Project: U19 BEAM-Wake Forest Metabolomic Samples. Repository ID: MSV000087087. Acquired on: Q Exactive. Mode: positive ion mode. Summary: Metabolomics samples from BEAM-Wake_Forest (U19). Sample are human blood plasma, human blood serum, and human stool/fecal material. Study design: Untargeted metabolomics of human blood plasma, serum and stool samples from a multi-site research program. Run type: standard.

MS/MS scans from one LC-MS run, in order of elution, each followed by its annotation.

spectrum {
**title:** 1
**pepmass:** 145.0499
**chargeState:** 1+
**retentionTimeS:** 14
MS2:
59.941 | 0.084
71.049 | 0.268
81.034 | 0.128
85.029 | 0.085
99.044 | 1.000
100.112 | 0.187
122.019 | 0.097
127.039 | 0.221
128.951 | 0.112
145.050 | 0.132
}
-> Ion formula C6H9O4+; adduct and structure open. (p = 1.00).
Annotated peaks: m/z 145.050 precursor | m/z 127.039 C6H7O3+ (H2O lost) | m/z 99.044 C5H7O2+ (CH2O2 lost) | m/z 85.029 C4H5O2+ (C2H4O2 lost) | m/z 81.034 C5H5O+ (CH2O2 + H2O lost) | m/z 71.049 C4H7O+ (C2H2O3 lost)

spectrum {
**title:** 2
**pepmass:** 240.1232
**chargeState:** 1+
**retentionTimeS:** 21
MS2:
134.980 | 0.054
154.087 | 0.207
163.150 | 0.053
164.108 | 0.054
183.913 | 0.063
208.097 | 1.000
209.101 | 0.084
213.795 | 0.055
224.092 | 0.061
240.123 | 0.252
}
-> Ion formula C12H18NO4+; adduct and structure open. Another ion of the same compound would help confirm this. (p = 0.94).
Annotated peaks: m/z 240.123 precursor | m/z 224.092 C11H14NO4+ (CH4 lost) | m/z 208.097 C11H14NO3+ (CH4O lost) | m/z 164.108 C10H14NO+ (C2H4O3 lost) | m/z 154.087 C8H12NO2+ (C4H6O2 lost)

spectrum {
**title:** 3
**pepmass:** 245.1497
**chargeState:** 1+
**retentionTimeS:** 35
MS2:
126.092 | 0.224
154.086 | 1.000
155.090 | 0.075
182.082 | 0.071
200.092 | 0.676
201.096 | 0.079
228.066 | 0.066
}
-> Ion formula C11H21N2O4+; adduct and structure open. (p = 0.99).
Annotated peaks: m/z 200.092 C9H14NO4+ (C2H7N lost) | m/z 182.082 C9H12NO3+ (C2H9NO lost) | m/z 154.086 C8H12NO2+ (C3H9NO2 lost) | m/z 126.092 C7H12NO+ (C4H9NO3 lost)

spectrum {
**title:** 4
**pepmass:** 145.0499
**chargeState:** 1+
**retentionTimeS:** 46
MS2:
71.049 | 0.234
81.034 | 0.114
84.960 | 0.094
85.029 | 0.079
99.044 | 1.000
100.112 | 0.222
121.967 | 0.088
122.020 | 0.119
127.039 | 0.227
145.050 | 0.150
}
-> Ion formula C6H9O4+; adduct and structure open. (p = 1.00).
Annotated peaks: m/z 145.050 precursor | m/z 127.039 C6H7O3+ (H2O lost) | m/z 99.044 C5H7O2+ (CH2O2 lost) | m/z 85.029 C4H5O2+ (C2H4O2 lost) | m/z 81.034 C5H5O+ (CH2O2 + H2O lost) | m/z 71.049 C4H7O+ (C2H2O3 lost)

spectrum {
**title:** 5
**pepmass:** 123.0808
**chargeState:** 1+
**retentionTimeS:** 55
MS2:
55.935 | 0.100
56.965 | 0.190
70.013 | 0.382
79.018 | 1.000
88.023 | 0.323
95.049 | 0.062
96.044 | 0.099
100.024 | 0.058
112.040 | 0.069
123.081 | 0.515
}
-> Ion C8H11O+, likely [M+H]+ of C8H10O; structure open. (p = 0.97).
Annotated peaks: m/z 123.081 precursor | m/z 95.049 C6H7O+ (C2H4 lost) | m/z 79.018 C5H3O+ (C3H8 lost)
